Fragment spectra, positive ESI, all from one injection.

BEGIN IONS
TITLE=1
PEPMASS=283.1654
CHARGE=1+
55.055 4 C4H7+
59.050 1 C3H7O+
70.065 1 C4H8N+
72.081 1
81.034 1 C5H5O+
83.061 16 C4H7N2+
84.064 1
84.081 2 C5H10N+
86.097 1
87.044 1
89.060 4
91.888 1
95.049 1 C6H7O+
101.060 7 C5H9O2+
112.076 1
114.055 1
120.081 1
129.102 1
133.086 3
140.071 2 C7H10NO2+
142.050 1 C6H8NO3+
165.103 1
167.082 1
183.113 21 C9H15N2O2+
184.058 1
184.117 2
237.124 1
237.160 1 C13H21N2O2+ loss of CH2O2
238.071 1
239.149 4
265.155 1 C14H21N2O3+ loss of H2O
266.101 1
283.165 100 precursor
END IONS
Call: Ion formula probably C14H23N2O4+. This ion alone may not settle the call. (p = 0.80). Retention time: 59 s.

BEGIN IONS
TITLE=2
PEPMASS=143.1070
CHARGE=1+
55.055 16 C4H7+ loss of C4H8O2
57.070 10 C4H9+ loss of C4H6O2
59.050 2
67.055 5 C5H7+ loss of C3H8O2
69.034 9 C4H5O+ loss of C4H10O
69.070 4
71.049 100 C4H7O+ loss of C4H8O
72.053 5
72.081 3
72.937 2
73.065 15 C4H9O+ loss of C4H6O
79.054 5 C6H7+ loss of C2H8O2
81.070 6 C6H9+ loss of C2H6O2
83.049 10 C5H7O+ loss of C3H8O
83.086 13 C6H11+ loss of C2H4O2
84.960 37
85.065 55 C5H9O+ loss of C3H6O
86.068 3
97.008 2
97.101 25 C7H13+ loss of CH2O2
98.060 4
98.097 3
99.044 6 C5H7O2+ loss of C3H8
100.112 5
102.013 2
102.970 6
107.086 59 C8H11+ loss of 2 H2O
108.089 6
114.115 3
114.964 2
114.968 2
120.024 12
122.020 7
125.096 40 C8H13O+ loss of H2O
126.100 4
143.107 17 precursor
END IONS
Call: Ion C8H15O2+, likely [M+H]+ of C8H14O2; structure open. (p = 0.88). Retention time: 63 s.

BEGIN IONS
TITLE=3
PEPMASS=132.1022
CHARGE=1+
69.070 4 C5H9+ loss of CH5NO2
72.937 7
74.024 5 C2H4NO2+ loss of C4H10
81.045 4
86.097 100 C5H12N+ loss of CH2O2
87.100 6
88.039 4
90.948 2
112.022 7
113.029 6
113.964 6
122.019 2
123.079 14
132.102 13 precursor
END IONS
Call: Composition C6H14NO2+; not identified further. Class: Carboxylic acids and derivatives. May be an in-source fragment. (p = 1.00). Retention time: 43 s.

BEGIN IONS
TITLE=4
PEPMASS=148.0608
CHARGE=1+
56.050 3 C3H6N+ loss of C2H4O4
84.045 100 C4H6NO+ loss of CH2O2 + H2O
84.081 11
85.029 2 C4H5O2+ loss of CH5NO2
85.048 5
102.055 33 C4H8NO2+ loss of CH2O2
105.034 3
130.050 30 C5H8NO3+ loss of H2O
130.087 5
130.967 3
131.053 2
148.061 7 precursor
END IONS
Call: glutamic acid, C5H9NO4, [M+H]+, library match (level 2). SMILES NC(CCC(=O)O)C(=O)O A positional isomer or stereoisomer could give the same spectrum. Belongs to Carboxylic acids and derivatives. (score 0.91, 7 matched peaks). Retention time: 41 s.

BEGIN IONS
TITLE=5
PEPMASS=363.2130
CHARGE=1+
69.034 4
69.070 4 C5H9+
70.065 6 C4H8N+
72.081 10 C4H10N+
80.050 4
81.034 6 C5H5O+
84.045 4 C4H6NO+
84.081 10 C5H10N+
86.097 43 C5H12N+
96.044 16 C5H6NO+
98.097 6 C6H12N+
110.060 4
114.055 4
116.071 6 C5H10NO2+
122.072 5
130.087 5 C6H12NO2+
132.102 7 C6H14NO2+
138.128 7 C9H16N+
164.107 44 C10H14NO+
165.111 8
166.123 22 C10H16NO+
167.082 4 C8H11N2O2+
168.102 4
182.118 8 C10H16NO2+
196.097 5 C10H14NO3+
200.129 46 C10H18NO3+
201.132 6
231.170 4 C11H23N2O3+
263.176 6 C15H23N2O2+
267.134 6 C13H19N2O4+ loss of C3H12O3
309.181 100 C16H25N2O4+ loss of 3 H2O
310.185 21
311.160 7 C15H23N2O5+ loss of CH8O2
327.192 8 C16H27N2O5+ loss of 2 H2O
345.202 6 C16H29N2O6+ loss of H2O
363.213 5 precursor
END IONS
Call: Ion C16H31N2O7+, likely [M+H]+ of C16H30N2O7; structure open. (p = 0.97). Retention time: 50 s.

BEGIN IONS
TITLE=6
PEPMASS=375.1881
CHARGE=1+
70.029 7 C3H4NO+
70.066 14 C4H8N+
72.081 8 C4H10N+
84.045 40 C4H6NO+
84.081 12 C5H10N+
86.097 100 C5H12N+
87.056 16 C3H7N2O+
87.100 7
88.039 18 C3H6NO2+
91.888 8
102.055 42 C4H8NO2+
116.071 14 C5H10NO2+
129.066 8 C5H9N2O2+
130.087 9 C6H12NO2+
132.081 8 C9H10N+
132.102 54 C6H14NO2+
136.040 7 C7H6NO2+
157.061 9 C6H9N2O3+
181.061 53 C8H9N2O3+
185.056 11 C7H9N2O4+
197.130 12 C10H17N2O2+
199.072 35 C8H11N2O4+
201.124 10 C9H17N2O3+
203.140 6 C9H19N2O3+
209.056 11
216.098 21 C8H14N3O4+
217.082 65 C8H13N2O5+
225.123 7 C11H17N2O3+
226.083 13 C9H12N3O4+
227.067 9 C9H11N2O5+
243.134 16 C11H19N2O4+
244.093 23 C9H14N3O5+
245.077 43 C9H13N2O6+
277.118 7 C14H17N2O4+ loss of CH10N2O3
281.114 10 C13H17N2O5+ loss of C2H10N2O2
294.146 15 C14H20N3O4+ loss of CH7NO3
END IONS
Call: Ion C15H27N4O7+, likely [M+H]+ of C15H26N4O7; structure open. (p = 0.98). Retention time: 57 s.
Chance of each structure for C15H26N4O7 [M+H]+: Asn-Glu-Ile, CCC(C)C(NC(=O)C(CCC(=O)O)NC(=O)C(N)CC(N)=O)C(=O)O (9%); Asn-Glu-Leu, CC(C)CC(NC(=O)C(CCC(=O)O)NC(=O)C(N)CC(N)=O)C(=O)O (6%); other (85%)

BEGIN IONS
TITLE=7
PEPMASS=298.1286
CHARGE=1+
70.065 13 C4H8N+
72.081 5 C4H10N+
83.049 7 C5H7O+
84.081 9 C5H10N+
86.097 8 C5H12N+
87.032 9
87.044 7 C4H7O2+
91.054 10 C7H7+
108.045 4 C6H6NO+
116.071 11 C5H10NO2+
120.081 37 C8H10N+
130.066 6 C9H8N+
131.050 4 C9H7O+
131.058 18
132.081 17 C9H10N+
134.096 4 C9H12N+
140.071 6 C7H10NO2+
144.081 10 C10H10N+
153.066 4
154.122 4 C9H16NO+
166.087 9 C9H12NO2+
178.087 6 C10H12NO2+
198.092 8 C13H12NO+
216.102 9 C13H14NO2+ loss of CH6O4
222.076 5 C11H12NO4+ loss of C3H8O2
234.113 79 C13H16NO3+ loss of CH2O2 + H2O
235.116 11
240.090 5
244.097 5 C14H14NO3+ loss of 3 H2O
252.123 16 C13H18NO4+ loss of CH2O2
262.108 41 C14H16NO4+ loss of 2 H2O
263.112 5
264.087 4 C13H14NO5+ loss of CH6O
280.118 100 C14H18NO5+ loss of H2O
281.122 18
298.128 8 precursor
END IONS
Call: Ion C14H20NO6+, likely [M+H]+ of C14H19NO6; structure open. Class: Carboxylic acids and derivatives. (p = 0.95). Retention time: 45 s.
Chance of each structure for C14H19NO6 [M+H]+: O=C(O)C(Cc1ccccc1)NCC1(O)OCC(O)C1O (24%); O=C(O)C(Cc1ccccc1)NCC(=O)C(O)C(O)CO (19%); other (57%)

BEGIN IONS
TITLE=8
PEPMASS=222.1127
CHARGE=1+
70.065 7 C4H8N+
81.034 9 C5H5O+
84.081 7 C5H10N+
86.097 6 C5H12N+
97.065 8 C6H9O+
101.060 9 C5H9O2+
108.045 28 C6H6NO+
120.081 14 C8H10N+
123.044 9 C7H7O2+ loss of C5H9NO
124.076 17 C7H10NO+ loss of C5H6O2
136.076 6 C8H10NO+ loss of C4H6O2
137.964 6
141.091 20 C8H13O2+ loss of C4H3NO
141.959 5
153.041 19
155.975 13
156.983 8
158.097 16 C11H12N+ loss of CH2O2 + H2O
159.101 6
165.055 7 C9H9O3+ loss of C3H7N
172.953 8
176.107 100 C11H14NO+ loss of CH2O2
177.066 18
177.111 16
177.957 8
178.050 13 C9H8NO3+ loss of C3H8
178.087 14 C10H12NO2+ loss of C2H4O
200.973 13
204.066 5
204.102 6 C12H14NO2+ loss of H2O
205.072 8
205.098 6
206.045 10
206.081 12 C11H12NO3+ loss of CH4
206.118 8
222.113 76 precursor
END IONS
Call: Ion C12H16NO3+, likely [M+H]+ of C12H15NO3; structure open. (p = 0.90). Retention time: 43 s.
Chance of each structure for C12H15NO3 [M+H]+: 2-(2-oxopropylamino)-3-phenylpropanoic acid, CC(=O)CNC(Cc1ccccc1)C(=O)O (10%); 2-(cyclopropylamino)-3-(4-hydroxyphenyl)propanoic acid, O=C(O)C(Cc1ccc(O)cc1)NC1CC1 (5%); other (85%)

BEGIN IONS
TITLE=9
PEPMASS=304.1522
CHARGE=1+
55.055 7 C4H7+
56.050 6 C3H6N+
69.034 6 C4H5O+
70.065 13 C4H8N+
72.081 18 C4H10N+
81.034 7 C5H5O+
84.044 12 C4H6NO+
84.081 19 C5H10N+
86.097 100 C5H12N+
87.055 7 C3H7N2O+
87.100 10
88.040 7 C3H6NO2+
99.044 8 C5H7O2+
101.060 12 C5H9O2+
101.071 16 C4H9N2O+
111.044 6 C6H7O2+
116.071 8 C5H10NO2+
125.024 14 C6H5O3+
127.051 66 C5H7N2O2+
132.102 53 C6H14NO2+
143.118 12 C7H15N2O+
145.061 19 C5H9N2O3+
159.092 15 C10H11N2+
173.056 18 C6H9N2O4+
183.113 6 C9H15N2O2+
186.169 8
187.087 9 C11H11N2O+
187.108 10 C8H15N2O3+
189.124 20 C8H17N2O3+
201.124 6 C9H17N2O3+
208.098 7 C11H14NO3+ loss of CH8N2O3
223.108 6 C11H15N2O3+ loss of CH7NO3
240.135 6 C11H18N3O3+ loss of CH2O2 + H2O
277.155 8
289.119 9
304.153 32 precursor
END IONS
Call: Ion C12H22N3O6+, likely [M+H]+ of C12H21N3O6; structure open. (p = 0.96). Retention time: 42 s.
Chance of each structure for C12H21N3O6 [M+H]+: Gly-Asp-Ile, CCC(C)C(NC(=O)C(CC(=O)O)NC(=O)CN)C(=O)O (14%); Gly-Asp-Leu, CC(C)CC(NC(=O)C(CC(=O)O)NC(=O)CN)C(=O)O (7%); Asp-Gly-Leu, CC(C)CC(NC(=O)CNC(=O)C(N)CC(=O)O)C(=O)O (4%); other (75%)

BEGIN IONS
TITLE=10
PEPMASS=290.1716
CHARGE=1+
58.066 17 C3H8N+
60.045 7 C2H6NO+
70.065 7 C4H8N+
72.081 4
74.060 7 C3H8NO+
81.034 3
84.081 5 C5H10N+
86.097 77 C5H12N+
87.055 9 C3H7N2O+
87.100 5
102.055 4
111.044 3
116.071 4
120.066 15 C4H10NO3+
123.044 6 C7H7O2+
128.107 3
130.050 3
130.086 2
143.118 85 C7H15N2O+
144.102 2
144.121 8
171.113 14 C8H15N2O2+
173.129 100 C8H17N2O2+
174.132 10
187.072 3
187.144 4 C9H19N2O2+
191.118 12 C11H15N2O+ loss of CH9NO4
201.124 21 C9H17N2O3+ loss of C3H7NO2
202.127 2
203.139 3
215.139 6 C10H19N2O3+ loss of C2H5NO2
226.071 2
230.081 5
272.092 10
272.161 11 C12H22N3O4+ loss of H2O
274.144 8
END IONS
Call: Ion C12H24N3O5+, likely [M+H]+ of C12H23N3O5; structure open. Class: Carboxylic acids and derivatives. (p = 0.96). Retention time: 34 s.
Chance of each structure for C12H23N3O5 [M+H]+: Leu-Ser-Ala, CC(C)CC(N)C(=O)NC(CO)C(=O)NC(C)C(=O)O (8%); Ser-Leu-Ala, CC(C)CC(NC(=O)C(N)CO)C(=O)NC(C)C(=O)O (7%); Gly-Leu-Thr, CC(C)CC(NC(=O)CN)C(=O)NC(C(=O)O)C(C)O (6%); other (79%)

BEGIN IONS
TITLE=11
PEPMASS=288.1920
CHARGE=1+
55.055 6 C4H7+
70.065 5 C4H8N+
72.081 100 C4H10N+
73.084 4
74.060 6 C3H8NO+
81.034 3
84.081 5 C5H10N+
86.097 7 C5H12N+
105.070 2
116.071 5 C5H10NO2+
118.086 18 C5H12NO2+
120.081 2
129.102 2
131.082 2
132.102 3
143.118 62 C7H15N2O+
144.066 3
144.102 4
144.121 5
159.077 3
165.055 3
165.066 2
171.113 48 C8H15N2O2+
172.117 3
182.081 2
182.154 4 C11H20NO+
189.124 32 C8H17N2O3+ loss of C5H9NO
190.127 2
208.883 2
217.065 2
261.055 11
264.874 2
271.108 4
279.066 3
END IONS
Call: Ion C13H26N3O4+, likely [M+H]+ of C13H25N3O4; structure open. (p = 0.96). Retention time: 64 s.
Chance of each structure for C13H25N3O4 [M+H]+: Ala-Val-Val, CC(N)C(=O)NC(C(=O)NC(C(=O)O)C(C)C)C(C)C (35%); Val-Ala-Val, CC(NC(=O)C(N)C(C)C)C(=O)NC(C(=O)O)C(C)C (4%); other (61%)

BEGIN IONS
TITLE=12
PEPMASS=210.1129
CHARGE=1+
55.055 14 C4H7+
59.050 2 C3H7O+
70.065 3 C4H8N+
71.049 11 C4H7O+
81.034 2
83.049 5 C5H7O+
84.045 3 C4H6NO+
84.081 4 C5H10N+
85.029 2 C4H5O2+
86.097 4 C5H12N+
87.044 6 C4H7O2+
96.044 17 C5H6NO+
97.029 2 C5H5O2+
99.044 2 C5H7O2+
101.060 26 C5H9O2+
102.063 2
108.045 3 C6H6NO+
109.076 8
110.060 47 C6H8NO+
111.064 3
114.091 2
120.081 2 C8H10N+ loss of C3H6O3
126.055 4 C6H8NO2+ loss of C5H8O
129.018 3
141.066 5
149.060 2 C9H9O2+ loss of C2H7NO
152.057 2
164.071 2 C9H10NO2+ loss of C2H6O
164.107 22 C10H14NO+ loss of CH2O2
165.111 2
166.086 3 C9H12NO2+ loss of C2H4O
175.119 2
192.066 3
192.102 2 C11H14NO2+ loss of H2O
194.082 4 C10H12NO3+ loss of CH4
210.113 100 precursor
END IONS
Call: Composition C11H16NO3+; not identified further. (p = 0.99). Retention time: 19 s.

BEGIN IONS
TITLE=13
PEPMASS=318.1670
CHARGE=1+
72.081 25 C4H10N+
74.060 8 C3H8NO+
81.034 6 C5H5O+
84.045 7 C4H6NO+
84.081 8 C5H10N+
86.097 64 C5H12N+
88.039 9 C3H6NO2+
96.044 9 C5H6NO+
101.071 11 C4H9N2O+
102.055 13 C4H8NO2+
116.071 13 C5H10NO2+
124.040 11 C6H6NO2+
128.107 6 C7H14NO+
129.103 18 C6H13N2O+
132.102 44 C6H14NO2+
134.060 11 C8H8NO+
135.056 9 C7H7N2O+
141.066 50 C6H9N2O2+
143.082 8 C6H11N2O2+
158.092 8 C6H12N3O2+
159.076 77 C6H11N2O3+
160.080 8
161.092 6 C6H13N2O3+
166.020 12
166.032 10
167.028 26
173.129 100 C8H17N2O2+
174.132 11
187.072 29 C7H11N2O4+
189.087 7 C7H13N2O4+
201.124 25 C9H17N2O3+
203.139 7 C9H19N2O3+
300.080 92
301.083 18
303.097 8
318.170 7 precursor
END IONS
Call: Ion C13H24N3O6+, likely [M+H]+ of C13H23N3O6; structure open. (p = 0.93). Retention time: 49 s.

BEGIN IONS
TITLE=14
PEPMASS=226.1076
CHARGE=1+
55.055 9 C4H7+
59.050 1 C3H7O+
70.065 12 C4H8N+
82.065 7 C5H8N+
83.049 3 C5H7O+
84.045 16 C4H6NO+
84.081 1 C5H10N+
100.076 2 C5H10NO+
101.060 16 C5H9O2+
107.060 1
110.060 2 C6H8NO+
113.964 1
116.071 29 C5H10NO2+
117.074 1
125.071 1
126.055 31 C6H8NO2+
127.039 3 C6H7O3+ loss of C5H9NO
127.059 3
129.103 1
133.032 8
136.076 1 C8H10NO+ loss of C3H6O3
140.071 2 C7H10NO2+ loss of C4H6O2
152.071 3 C8H10NO2+ loss of C3H6O2
164.071 1
166.086 3 C9H12NO2+ loss of C2H4O2
180.066 8 C9H10NO3+ loss of C2H6O
181.097 5
182.082 2 C9H12NO3+ loss of C2H4O
189.102 1
200.107 2
207.113 16
208.061 2
208.097 7 C11H14NO3+ loss of H2O
208.117 6
209.092 3
226.107 100 precursor
END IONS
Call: Composition C11H16NO4+; not identified further. (p = 0.98). Retention time: 39 s.

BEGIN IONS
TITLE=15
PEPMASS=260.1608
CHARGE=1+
70.065 6 C4H8N+
72.081 6 C4H10N+
81.034 31 C5H5O+
83.061 5 C4H7N2+
84.045 15 C4H6NO+
84.081 17 C5H10N+
86.097 100 C5H12N+
87.100 6
95.060 5 C5H7N2+
99.044 10 C5H7O2+
101.071 93 C4H9N2O+
102.074 6
111.044 5 C6H7O2+
116.071 6 C5H10NO2+
120.081 8 C8H10N+
127.039 5 C6H7O3+
129.066 37 C5H9N2O2+
129.102 5 C6H13N2O+
130.087 7 C6H12NO2+
132.102 76 C6H14NO2+
133.106 5
143.118 7 C7H15N2O+
145.050 8 C6H9O4+
152.071 11 C8H10NO2+
165.103 9 C9H13N2O+ loss of C2H9NO3
179.070 5
180.066 8
197.129 17 C10H17N2O2+ loss of CH5NO2
198.077 10
214.144 7
233.093 5
242.150 8 C11H20N3O3+ loss of H2O
243.123 6
243.134 8 C11H19N2O4+ loss of NH3
244.097 8
260.164 6
END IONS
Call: Ion C11H22N3O4+, likely [M+H]+ of C11H21N3O4; structure open. Class: Carboxylic acids and derivatives. (p = 0.96). Retention time: 47 s.

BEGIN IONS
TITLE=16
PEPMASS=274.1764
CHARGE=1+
70.065 3
72.081 39 C4H10N+
81.034 2
83.049 3
84.081 4
86.097 7 C5H12N+
115.087 3
116.071 4
118.086 12 C5H12NO2+
129.103 100 C6H13N2O+
130.087 3
130.106 6
130.123 6 C7H16NO+
132.102 5 C6H14NO2+
143.082 3
145.061 2
157.097 19 C7H13N2O2+
179.118 2
181.086 4
230.117 2
END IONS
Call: Ion C12H24N3O4+, likely [M+H]+ of C12H23N3O4; structure open. (p = 0.96). Retention time: 49 s.
Chance of each structure for C12H23N3O4 [M+H]+: Gly-Val-Val, CC(C)C(NC(=O)C(NC(=O)CN)C(C)C)C(=O)O (45%); Val-Gly-Val, CC(C)C(N)C(=O)NCC(=O)NC(C(=O)O)C(C)C (5%); other (50%)

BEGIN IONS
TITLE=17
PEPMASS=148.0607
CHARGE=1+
56.050 7 C3H6N+ loss of C2H4O4
84.045 100 C4H6NO+ loss of CH2O2 + H2O
84.081 38
85.028 3 C4H5O2+ loss of CH5NO2
85.048 5
85.084 3
102.055 31 C4H8NO2+ loss of CH2O2
104.053 4
130.050 27 C5H8NO3+ loss of H2O
130.087 16
133.031 3
148.061 6 precursor
END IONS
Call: Tentative: glutamic acid (C5H9NO4, [M+H]+), NC(CCC(=O)O)C(=O)O, or a close isomer. Belongs to Carboxylic acids and derivatives. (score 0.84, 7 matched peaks). Retention time: 16 s.

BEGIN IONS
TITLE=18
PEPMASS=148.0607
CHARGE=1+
56.050 4 C3H6N+ loss of C2H4O4
84.045 100 C4H6NO+ loss of CH2O2 + H2O
84.081 12
85.028 3 C4H5O2+ loss of CH5NO2
85.048 5
89.940 3
97.008 3
101.060 4
102.055 34 C4H8NO2+ loss of CH2O2
105.034 6
107.951 3
111.044 2
130.008 3
130.050 30 C5H8NO3+ loss of H2O
130.087 5
130.967 7
148.061 8 precursor
END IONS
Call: [M+H]+ of C5H9NO4. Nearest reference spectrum glutamic acid, NC(CCC(=O)O)C(=O)O; the fit is partial, so an isomer is as likely. (Organic acids and derivatives > Carboxylic acids and derivatives). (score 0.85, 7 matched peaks). Retention time: 53 s.
